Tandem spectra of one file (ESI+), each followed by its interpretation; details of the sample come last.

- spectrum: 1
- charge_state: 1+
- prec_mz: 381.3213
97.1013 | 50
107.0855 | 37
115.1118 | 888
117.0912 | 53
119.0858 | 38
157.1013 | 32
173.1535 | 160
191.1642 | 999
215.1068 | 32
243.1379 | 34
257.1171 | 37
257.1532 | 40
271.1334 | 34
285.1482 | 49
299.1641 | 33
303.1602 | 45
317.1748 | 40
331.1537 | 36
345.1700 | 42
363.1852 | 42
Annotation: Ion formula C20H45O6+; adduct and structure open. Estimated probability 0.99. Retention 415 s.
Annotated peaks: 97.1013: C7H13+ | 115.1118: C7H15O+ | 117.0912: C6H13O2+ | 173.1535: C10H21O2+ | 191.1642: C10H23O3+ (loss of C10H22O3)

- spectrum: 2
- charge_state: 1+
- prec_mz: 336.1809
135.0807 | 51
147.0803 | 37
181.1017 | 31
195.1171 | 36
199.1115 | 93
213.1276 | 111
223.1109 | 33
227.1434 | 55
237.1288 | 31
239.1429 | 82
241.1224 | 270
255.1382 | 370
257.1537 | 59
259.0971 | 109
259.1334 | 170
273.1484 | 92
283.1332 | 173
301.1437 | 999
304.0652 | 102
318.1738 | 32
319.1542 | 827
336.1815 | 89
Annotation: Ion C18H26NO5+, likely [M+NH4]+ of C18H22O5; structure open. Estimated probability 0.99. Retention 422 s.
Annotated peaks: 135.0807: C9H11O+ | 199.1115: C14H15O+ (loss of C4H11NO4) | 213.1276: C15H17O+ (loss of C3H9NO4) | 227.1434: C16H19O+ (loss of C2H7NO4) | 239.1429: C17H19O+ (loss of CH7NO4) | 241.1224: C16H17O2+ (loss of C2H9NO3) | 255.1382: C17H19O2+ (loss of CH7NO3) | 257.1537: C17H21O2+ (loss of CH5NO3) | 259.0971: C15H15O4+ (loss of C3H11NO) | 259.1334: C16H19O3+ (loss of C2H7NO2) | 273.1484: C17H21O3+ (loss of CH5NO2) | 283.1332: C18H19O3+ (loss of 2 H2O + NH3) | 301.1437: C18H21O4+ (loss of H2O + NH3) | 319.1542: C18H23O5+ (loss of NH3) | 336.1815: C18H26NO5+ precursor

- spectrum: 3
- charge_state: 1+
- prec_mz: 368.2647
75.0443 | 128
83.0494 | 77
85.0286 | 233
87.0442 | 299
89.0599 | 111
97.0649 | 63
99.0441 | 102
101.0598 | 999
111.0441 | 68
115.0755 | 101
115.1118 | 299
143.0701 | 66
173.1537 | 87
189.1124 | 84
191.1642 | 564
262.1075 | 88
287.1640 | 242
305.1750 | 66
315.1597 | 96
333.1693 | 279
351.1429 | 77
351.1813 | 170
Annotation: Ion C17H38NO7+, likely [M+NH4]+ of C17H34O7; structure open. Estimated probability 0.94. Retention 425 s.
Annotated peaks: 75.0443: C3H7O2+ | 83.0494: C5H7O+ | 85.0286: C4H5O2+ | 87.0442: C4H7O2+ | 89.0599: C4H9O2+ | 97.0649: C6H9O+ | 99.0441: C5H7O2+ | 101.0598: C5H9O2+ | 111.0441: C6H7O2+ | 115.0755: C6H11O2+ | 115.1118: C7H15O+ | 143.0701: C7H11O3+ | 173.1537: C10H21O2+ (loss of C7H17NO5) | 189.1124: C9H17O4+ (loss of C8H21NO3) | 191.1642: C10H23O3+ (loss of C7H15NO4)

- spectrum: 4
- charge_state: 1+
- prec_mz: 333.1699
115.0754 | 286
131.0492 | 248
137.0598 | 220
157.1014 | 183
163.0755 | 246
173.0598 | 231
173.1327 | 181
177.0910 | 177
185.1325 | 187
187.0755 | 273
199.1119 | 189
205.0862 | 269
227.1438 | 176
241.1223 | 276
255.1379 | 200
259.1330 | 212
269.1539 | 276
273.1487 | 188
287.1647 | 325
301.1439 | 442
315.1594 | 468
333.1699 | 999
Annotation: Ion formula C19H25O5+; adduct and structure open. Estimated probability 0.99. Retention 426 s.
Annotated peaks: 115.0754: C6H11O2+ | 131.0492: C9H7O+ | 137.0598: C8H9O2+ (loss of C11H16O3) | 157.1014: C12H13+ (loss of C7H12O5) | 163.0755: C10H11O2+ (loss of C9H14O3) | 173.0598: C11H9O2+ (loss of C8H16O3) | 173.1327: C13H17+ (loss of C6H8O5) | 177.0910: C11H13O2+ (loss of C8H12O3) | 185.1325: C14H17+ (loss of C5H8O5) | 187.0755: C12H11O2+ (loss of C7H14O3) | 199.1119: C14H15O+ (loss of C5H10O4) | 205.0862: C12H13O3+ (loss of C7H12O2) | 227.1438: C16H19O+ (loss of C3H6O4) | 241.1223: C16H17O2+ (loss of C3H8O3) | 255.1379: C17H19O2+ (loss of C2H6O3) | 259.1330: C16H19O3+ (loss of C3H6O2) | 269.1539: C18H21O2+ (loss of CH2O2 + H2O) | 273.1487: C17H21O3+ (loss of C2H4O2) | 287.1647: C18H23O3+ (loss of CH2O2) | 301.1439: C18H21O4+ (loss of CH4O) | 315.1594: C19H23O4+ (loss of H2O) | 333.1699: C19H25O5+ precursor

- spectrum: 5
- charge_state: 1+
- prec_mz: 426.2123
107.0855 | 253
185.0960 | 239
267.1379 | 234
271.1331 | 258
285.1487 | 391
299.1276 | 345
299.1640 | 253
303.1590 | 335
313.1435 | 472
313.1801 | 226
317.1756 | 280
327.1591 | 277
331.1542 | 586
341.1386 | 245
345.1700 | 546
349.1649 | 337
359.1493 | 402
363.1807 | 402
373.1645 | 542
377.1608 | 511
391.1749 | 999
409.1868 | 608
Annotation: Ion C21H32NO8+, likely [M+NH4]+ of C21H28O8; structure open. Estimated probability 0.97. Retention 429 s.
Annotated peaks: 107.0855: C8H11+ | 185.0960: C13H13O+ | 267.1379: C18H19O2+ (loss of C3H13NO6) | 285.1487: C18H21O3+ (loss of C3H11NO5) | 299.1276: C18H19O4+ (loss of C3H13NO4) | 299.1640: C19H23O3+ (loss of C2H9NO5) | 303.1590: C18H23O4+ (loss of C3H9NO4) | 313.1435: C19H21O4+ (loss of C2H11NO4) | 313.1801: C20H25O3+ (loss of CH7NO5) | 317.1756: C19H25O4+ (loss of C2H7NO4) | 327.1591: C20H23O4+ (loss of CH9NO4) | 331.1542: C19H23O5+ (loss of C2H9NO3) | 341.1386: C20H21O5+ (loss of CH11NO3) | 345.1700: C20H25O5+ (loss of CH7NO3) | 349.1649: C19H25O6+ (loss of C2H7NO2) | 359.1493: C20H23O6+ (loss of CH9NO2) | 363.1807: C20H27O6+ (loss of CH5NO2) | 373.1645: C21H25O6+ (loss of 2 H2O + NH3) | 377.1608: C20H25O7+ (loss of CH7NO) | 391.1749: C21H27O7+ (loss of H2O + NH3) | 409.1868: C21H29O8+ (loss of NH3)

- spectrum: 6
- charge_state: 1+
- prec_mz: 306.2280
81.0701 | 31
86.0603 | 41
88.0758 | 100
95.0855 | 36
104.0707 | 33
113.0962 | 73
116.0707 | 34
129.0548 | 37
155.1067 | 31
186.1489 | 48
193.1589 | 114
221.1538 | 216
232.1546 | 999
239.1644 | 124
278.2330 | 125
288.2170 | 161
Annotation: Ion formula C15H32NO5+; adduct and structure open. Estimated probability 0.90. Retention 433 s.
Annotated peaks: 86.0603: C4H8NO+ | 88.0758: C4H10NO+ | 113.0962: C7H13O+ (loss of C8H19NO4) | 186.1489: C10H20NO2+ (loss of C5H12O3) | 193.1589: C13H21O+ (loss of C2H11NO4) | 221.1538: C14H21O2+ (loss of CH11NO3) | 232.1546: C11H22NO4+ (loss of C4H10O) | 239.1644: C14H23O3+ (loss of CH9NO2) | 278.2330: C14H32NO4+ (loss of CO) | 288.2170: C15H30NO4+ (loss of H2O)

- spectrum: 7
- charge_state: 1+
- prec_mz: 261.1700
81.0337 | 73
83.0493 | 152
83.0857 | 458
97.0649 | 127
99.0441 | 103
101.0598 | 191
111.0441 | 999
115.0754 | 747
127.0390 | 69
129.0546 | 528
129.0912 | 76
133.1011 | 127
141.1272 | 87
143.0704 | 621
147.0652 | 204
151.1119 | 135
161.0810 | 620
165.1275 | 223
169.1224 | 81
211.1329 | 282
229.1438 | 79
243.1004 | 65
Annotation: Ion C13H25O5+, likely [M+H]+ of C13H24O5; structure open. Estimated probability 0.98. Retention 435 s.
Annotated peaks: 81.0337: C5H5O+ (loss of C8H20O4) | 83.0493: C5H7O+ (loss of C8H18O4) | 83.0857: C6H11+ (loss of C7H14O5) | 97.0649: C6H9O+ (loss of C7H16O4) | 99.0441: C5H7O2+ (loss of C8H18O3) | 101.0598: C5H9O2+ (loss of C8H16O3) | 111.0441: C6H7O2+ (loss of C7H18O3) | 115.0754: C6H11O2+ (loss of C7H14O3) | 127.0390: C6H7O3+ (loss of C7H18O2) | 129.0546: C6H9O3+ (loss of C7H16O2) | 129.0912: C7H13O2+ (loss of C6H12O3) | 133.1011: C10H13+ (loss of C3H12O5) | 141.1272: C9H17O+ (loss of C4H8O4) | 143.0704: C7H11O3+ (loss of C6H14O2) | 147.0652: C6H11O4+ (loss of C7H14O) | 151.1119: C10H15O+ (loss of C3H10O4) | 161.0810: C7H13O4+ (loss of C6H12O) | 165.1275: C11H17O+ (loss of C2H8O4) | 169.1224: C10H17O2+ (loss of C3H8O3) | 211.1329: C12H19O3+ (loss of CH6O2) | 229.1438: C12H21O4+ (loss of CH4O)
Possible structures for C13H24O5 [M+H]+ (probability): 6-O-(6-hydroxyhexyl) 1-O-methyl hexanedioate, COC(=O)CCCCC(=O)OCCCCCCO 0.10 | not listed 0.90

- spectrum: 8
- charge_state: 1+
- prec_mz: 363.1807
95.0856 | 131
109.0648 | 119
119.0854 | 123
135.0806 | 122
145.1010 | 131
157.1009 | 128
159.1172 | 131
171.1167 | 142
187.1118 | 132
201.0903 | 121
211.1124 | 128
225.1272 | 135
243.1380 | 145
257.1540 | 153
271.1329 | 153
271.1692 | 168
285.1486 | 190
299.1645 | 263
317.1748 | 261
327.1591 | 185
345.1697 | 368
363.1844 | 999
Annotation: Not annotated. Retention 440 s.

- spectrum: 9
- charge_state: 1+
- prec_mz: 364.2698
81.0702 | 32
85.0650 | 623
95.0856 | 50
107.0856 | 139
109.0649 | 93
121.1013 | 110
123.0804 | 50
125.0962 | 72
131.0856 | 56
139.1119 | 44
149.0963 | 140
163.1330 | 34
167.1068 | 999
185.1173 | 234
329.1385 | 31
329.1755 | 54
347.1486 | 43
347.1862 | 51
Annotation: Ion C18H38NO6+, likely [M+NH4]+ of C18H34O6; structure open. Estimated probability 0.98. Retention 443 s.
Annotated peaks: 85.0650: C5H9O+ | 95.0856: C7H11+ | 107.0856: C8H11+ | 109.0649: C7H9O+ | 121.1013: C9H13+ | 123.0804: C8H11O+ | 125.0962: C8H13O+ | 131.0856: C10H11+ | 139.1119: C9H15O+ | 149.0963: C10H13O+ | 167.1068: C10H15O2+ (loss of C8H23NO4) | 185.1173: C10H17O3+ (loss of C8H21NO3)

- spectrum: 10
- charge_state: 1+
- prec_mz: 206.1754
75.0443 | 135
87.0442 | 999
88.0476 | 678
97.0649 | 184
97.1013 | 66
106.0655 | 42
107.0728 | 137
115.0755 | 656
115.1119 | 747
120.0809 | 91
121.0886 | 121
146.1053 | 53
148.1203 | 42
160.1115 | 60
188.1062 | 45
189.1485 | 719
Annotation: Ion formula C10H24NO3+; adduct and structure open. Estimated probability 0.99. Retention 443 s.
Annotated peaks: 75.0443: C3H7O2+ (loss of C7H17NO) | 87.0442: C4H7O2+ (loss of C6H17NO) | 97.0649: C6H9O+ (loss of C4H15NO2) | 97.1013: C7H13+ (loss of C3H11NO3) | 115.1119: C7H15O+ (loss of C3H9NO2) | 189.1485: C10H21O3+ (loss of NH3)

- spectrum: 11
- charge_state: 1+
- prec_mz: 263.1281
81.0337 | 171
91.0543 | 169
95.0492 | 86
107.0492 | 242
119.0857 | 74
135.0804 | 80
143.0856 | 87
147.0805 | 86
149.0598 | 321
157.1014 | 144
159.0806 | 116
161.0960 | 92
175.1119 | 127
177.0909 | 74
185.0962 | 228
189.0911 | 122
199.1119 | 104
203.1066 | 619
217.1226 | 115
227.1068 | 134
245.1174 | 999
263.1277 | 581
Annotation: Ion formula C15H19O4+; adduct and structure open. Estimated probability 1.00. Retention 447 s.
Annotated peaks: 81.0337: C5H5O+ (loss of C10H14O3) | 91.0543: C7H7+ (loss of C8H12O4) | 95.0492: C6H7O+ (loss of C9H12O3) | 107.0492: C7H7O+ (loss of C8H12O3) | 119.0857: C9H11+ (loss of C6H8O4) | 135.0804: C9H11O+ (loss of C6H8O3) | 143.0856: C11H11+ (loss of C4H8O4) | 147.0805: C10H11O+ (loss of C5H8O3) | 149.0598: C9H9O2+ (loss of C6H10O2) | 157.1014: C12H13+ (loss of C3H6O4) | 159.0806: C11H11O+ (loss of C4H8O3) | 161.0960: C11H13O+ (loss of C4H6O3) | 175.1119: C12H15O+ (loss of C3H4O3) | 177.0909: C11H13O2+ (loss of C4H6O2) | 185.0962: C13H13O+ (loss of C2H6O3) | 189.0911: C12H13O2+ (loss of C3H6O2) | 199.1119: C14H15O+ (loss of CH2O2 + H2O) | 203.1066: C13H15O2+ (loss of C2H4O2) | 217.1226: C14H17O2+ (loss of CH2O2) | 227.1068: C15H15O2+ (loss of 2 H2O) | 245.1174: C15H17O3+ (loss of H2O) | 263.1277: C15H19O4+ precursor

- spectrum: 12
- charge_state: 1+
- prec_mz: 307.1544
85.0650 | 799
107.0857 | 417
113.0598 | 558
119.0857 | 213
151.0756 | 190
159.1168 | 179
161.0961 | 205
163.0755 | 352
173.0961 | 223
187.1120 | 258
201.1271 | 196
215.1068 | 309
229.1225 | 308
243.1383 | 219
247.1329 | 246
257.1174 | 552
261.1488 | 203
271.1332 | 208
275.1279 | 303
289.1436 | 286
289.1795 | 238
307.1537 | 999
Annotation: Ion formula C17H23O5+; adduct and structure open. Estimated probability 1.00. Retention 449 s.
Annotated peaks: 85.0650: C5H9O+ | 107.0857: C8H11+ | 113.0598: C6H9O2+ (loss of C11H14O3) | 119.0857: C9H11+ (loss of C8H12O5) | 151.0756: C9H11O2+ (loss of C8H12O3) | 159.1168: C12H15+ (loss of C5H8O5) | 161.0961: C11H13O+ (loss of C6H10O4) | 163.0755: C10H11O2+ (loss of C7H12O3) | 173.0961: C12H13O+ (loss of C5H10O4) | 187.1120: C13H15O+ (loss of C4H8O4) | 201.1271: C14H17O+ (loss of C3H6O4) | 215.1068: C14H15O2+ (loss of C3H8O3) | 229.1225: C15H17O2+ (loss of C2H6O3) | 243.1383: C16H19O2+ (loss of CH2O2 + H2O) | 247.1329: C15H19O3+ (loss of C2H4O2) | 257.1174: C16H17O3+ (loss of CH6O2) | 261.1488: C16H21O3+ (loss of CH2O2) | 271.1332: C17H19O3+ (loss of 2 H2O) | 275.1279: C16H19O4+ (loss of CH4O) | 289.1436: C17H21O4+ (loss of H2O) | 307.1537: C17H23O5+ precursor

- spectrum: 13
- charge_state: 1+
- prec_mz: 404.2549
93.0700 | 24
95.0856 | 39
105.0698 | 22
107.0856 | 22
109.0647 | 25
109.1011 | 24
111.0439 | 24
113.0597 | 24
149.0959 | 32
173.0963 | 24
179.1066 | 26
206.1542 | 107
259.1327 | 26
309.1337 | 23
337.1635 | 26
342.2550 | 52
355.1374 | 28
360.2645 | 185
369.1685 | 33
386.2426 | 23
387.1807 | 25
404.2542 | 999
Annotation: Ion C22H34N3O4+, likely [M+H]+ of C22H33N3O4; structure open. Estimated probability 0.77. Retention 454 s.
Annotated peaks: 93.0700: C7H9+ | 95.0856: C7H11+ | 105.0698: C8H9+ | 107.0856: C8H11+ | 109.0647: C7H9O+ | 109.1011: C8H13+ | 111.0439: C6H7O2+ | 113.0597: C6H9O2+ | 149.0959: C10H13O+ | 173.0963: C12H13O+ | 179.1066: C11H15O2+ | 206.1542: C13H20NO+ (loss of C9H14N2O3) | 259.1327: C16H19O3+ (loss of C6H15N3O) | 342.2550: C21H32N3O+ (loss of CH2O3) | 360.2645: C21H34N3O2+ (loss of CO2) | 404.2542: C22H34N3O4+ precursor
Possible structures for C22H33N3O4 [M+H]+ (probability): Crambescidin acid, CCC1C=CCCC2(CC3CCC4C(C(=O)O)C5(CCCC(C)O5)N=C(N2)N34)O1 0.32 | not listed 0.68

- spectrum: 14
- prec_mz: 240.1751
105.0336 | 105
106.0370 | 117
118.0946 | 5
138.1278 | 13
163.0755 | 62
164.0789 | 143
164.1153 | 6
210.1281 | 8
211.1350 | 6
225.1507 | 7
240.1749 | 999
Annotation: Unknown. Retention 455 s.

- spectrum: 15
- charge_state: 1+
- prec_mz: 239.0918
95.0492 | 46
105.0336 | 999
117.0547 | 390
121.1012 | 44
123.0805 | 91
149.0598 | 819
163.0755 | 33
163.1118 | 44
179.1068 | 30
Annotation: Ion C12H15O5+, likely [M+H]+ of C12H14O5; structure open. Likely class: Benzene and substituted derivatives. Estimated probability 0.99. Retention 459 s.
Annotated peaks: 95.0492: C6H7O+ (loss of C6H8O4) | 105.0336: C7H5O+ (loss of C5H10O4) | 117.0547: C5H9O3+ (loss of C7H6O2) | 121.1012: C9H13+ (loss of C3H2O5) | 123.0805: C8H11O+ (loss of C4H4O4) | 149.0598: C9H9O2+ (loss of C3H6O3)

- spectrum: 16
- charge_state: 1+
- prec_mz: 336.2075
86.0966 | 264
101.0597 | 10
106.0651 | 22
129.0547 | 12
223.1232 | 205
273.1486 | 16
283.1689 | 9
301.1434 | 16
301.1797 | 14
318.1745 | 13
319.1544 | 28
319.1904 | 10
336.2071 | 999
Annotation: Ion formula C21H26N3O+; adduct and structure open. Estimated probability 0.98. Retention 466 s.
Annotated peaks: 86.0966: C5H12N+ | 106.0651: C7H8N+ | 223.1232: C15H15N2+ (loss of C6H11NO) | 336.2071: C21H26N3O+ precursor

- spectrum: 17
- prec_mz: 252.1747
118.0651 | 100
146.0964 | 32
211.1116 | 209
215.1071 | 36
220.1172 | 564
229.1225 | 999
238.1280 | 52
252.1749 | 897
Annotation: Unassigned. Retention 467 s.

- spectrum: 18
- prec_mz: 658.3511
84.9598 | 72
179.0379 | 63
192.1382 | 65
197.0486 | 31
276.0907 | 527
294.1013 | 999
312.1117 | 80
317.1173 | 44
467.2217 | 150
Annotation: No confident match or formula. Retention 471 s.

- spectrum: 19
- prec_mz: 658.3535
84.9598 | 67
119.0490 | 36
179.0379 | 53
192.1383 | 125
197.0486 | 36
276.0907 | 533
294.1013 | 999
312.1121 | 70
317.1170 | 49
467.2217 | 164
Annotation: Unassigned. Retention 471 s.

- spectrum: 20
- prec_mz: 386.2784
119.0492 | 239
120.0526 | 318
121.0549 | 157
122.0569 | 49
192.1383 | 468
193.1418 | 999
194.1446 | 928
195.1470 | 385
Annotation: Unassigned. Retention 472 s.

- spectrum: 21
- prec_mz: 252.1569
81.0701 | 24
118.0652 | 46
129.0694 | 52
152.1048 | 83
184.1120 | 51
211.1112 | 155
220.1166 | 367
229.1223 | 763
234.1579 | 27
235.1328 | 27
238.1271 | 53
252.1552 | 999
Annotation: No confident match or formula. Retention 473 s.

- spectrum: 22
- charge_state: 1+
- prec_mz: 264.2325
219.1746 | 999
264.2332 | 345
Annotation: Ion formula C17H30NO+; adduct and structure open. Estimated probability 0.97. Retention 483 s.
Annotated peaks: 219.1746: C15H23O+ (loss of C2H7N) | 264.2332: C17H30NO+ precursor

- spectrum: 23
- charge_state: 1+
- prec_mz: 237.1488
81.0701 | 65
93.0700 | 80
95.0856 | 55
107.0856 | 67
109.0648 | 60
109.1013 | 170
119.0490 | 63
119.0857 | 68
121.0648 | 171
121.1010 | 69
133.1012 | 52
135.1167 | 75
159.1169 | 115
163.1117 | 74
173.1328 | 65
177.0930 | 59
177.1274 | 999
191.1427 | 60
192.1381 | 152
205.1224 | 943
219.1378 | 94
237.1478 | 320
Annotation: Level 3: related to the [M+H]+ ion of Methyl jasmonate, CCC=CCC1C(=O)CCC1CC(=O)OC, with +C (+12.0000 Da). Formula C14H20O3, [M+H]+. Treat the relationship as a lead only. Retention 490 s.
Annotated peaks: 81.0701: C6H9+ (loss of C8H12O3) | 93.0700: C7H9+ (loss of C7H12O3) | 95.0856: C7H11+ (loss of C7H10O3) | 107.0856: C8H11+ (loss of C6H10O3) | 109.0648: C7H9O+ (loss of C7H12O2) | 109.1013: C8H13+ (loss of C6H8O3) | 119.0857: C9H11+ (loss of C5H10O3) | 121.0648: C8H9O+ (loss of C6H12O2) | 121.1010: C9H13+ (loss of C5H8O3) | 133.1012: C10H13+ (loss of C4H8O3) | 135.1167: C10H15+ (loss of C4H6O3) | 159.1169: C12H15+ (loss of C2H6O3) | 163.1117: C11H15O+ (loss of C3H6O2) | 173.1328: C13H17+ (loss of CH2O2 + H2O) | 177.1274: C12H17O+ (loss of C2H4O2) | 205.1224: C13H17O2+ (loss of CH4O) | 219.1378: C14H19O2+ (loss of H2O) | 237.1478: C14H21O3+ precursor

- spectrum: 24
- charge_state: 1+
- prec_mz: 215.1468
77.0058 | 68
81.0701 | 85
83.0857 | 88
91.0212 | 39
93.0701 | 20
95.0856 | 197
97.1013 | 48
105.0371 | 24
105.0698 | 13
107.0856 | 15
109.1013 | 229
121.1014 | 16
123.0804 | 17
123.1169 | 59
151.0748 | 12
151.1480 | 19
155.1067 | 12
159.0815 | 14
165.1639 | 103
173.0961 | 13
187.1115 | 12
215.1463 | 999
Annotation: Ion C12H23OS+, likely [M+H]+ of C12H22OS; structure open. Estimated probability 0.91. Retention 496 s.
Annotated peaks: 77.0058: C2H5OS+ (loss of C10H18) | 81.0701: C6H9+ (loss of C6H14OS) | 83.0857: C6H11+ (loss of C6H12OS) | 91.0212: C3H7OS+ (loss of C9H16) | 93.0701: C7H9+ (loss of C5H14OS) | 95.0856: C7H11+ (loss of C5H12OS) | 97.1013: C7H13+ (loss of C5H10OS) | 105.0371: C4H9OS+ (loss of C8H14) | 105.0698: C8H9+ (loss of C4H14OS) | 107.0856: C8H11+ (loss of C4H12OS) | 109.1013: C8H13+ (loss of C4H10OS) | 121.1014: C9H13+ (loss of C3H10OS) | 123.0804: C8H11O+ (loss of C4H12S) | 123.1169: C9H15+ (loss of C3H8OS) | 151.1480: C11H19+ (loss of CH4OS) | 165.1639: C12H21+ (loss of H2OS) | 215.1463: C12H23OS+ precursor

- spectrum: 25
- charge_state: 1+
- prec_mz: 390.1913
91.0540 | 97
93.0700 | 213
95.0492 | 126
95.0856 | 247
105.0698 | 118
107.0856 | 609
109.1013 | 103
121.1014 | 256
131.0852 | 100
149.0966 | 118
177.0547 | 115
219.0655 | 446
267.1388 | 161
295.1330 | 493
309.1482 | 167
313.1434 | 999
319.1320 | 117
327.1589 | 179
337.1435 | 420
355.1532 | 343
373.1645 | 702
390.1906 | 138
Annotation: Ion C21H28NO6+, likely [M+NH4]+ of C21H24O6; structure open. Estimated probability 0.92. Retention 496 s.
Annotated peaks: 91.0540: C7H7+ | 93.0700: C7H9+ | 95.0492: C6H7O+ | 95.0856: C7H11+ | 105.0698: C8H9+ | 107.0856: C8H11+ | 109.1013: C8H13+ | 121.1014: C9H13+ | 131.0852: C10H11+ | 149.0966: C10H13O+ | 177.0547: C10H9O3+ | 219.0655: C12H11O4+ (loss of C9H17NO2) | 267.1388: C18H19O2+ (loss of C3H9NO4) | 295.1330: C19H19O3+ (loss of C2H9NO3) | 309.1482: C20H21O3+ (loss of CH7NO3) | 313.1434: C19H21O4+ (loss of C2H7NO2) | 327.1589: C20H23O4+ (loss of CH5NO2) | 337.1435: C21H21O4+ (loss of 2 H2O + NH3) | 355.1532: C21H23O5+ (loss of H2O + NH3) | 373.1645: C21H25O6+ (loss of NH3) | 390.1906: C21H28NO6+ precursor

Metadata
Source given for the study: environmental samples
Acquired on: Q Exactive
Preparation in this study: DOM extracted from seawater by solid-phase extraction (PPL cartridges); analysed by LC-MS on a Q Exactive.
Method: Q Exactive LC-MS
Setting: coral reef
Extract: solid-phase extraction (PPL)
Material: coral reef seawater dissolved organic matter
Title: DOM - Curacao Coral Reef
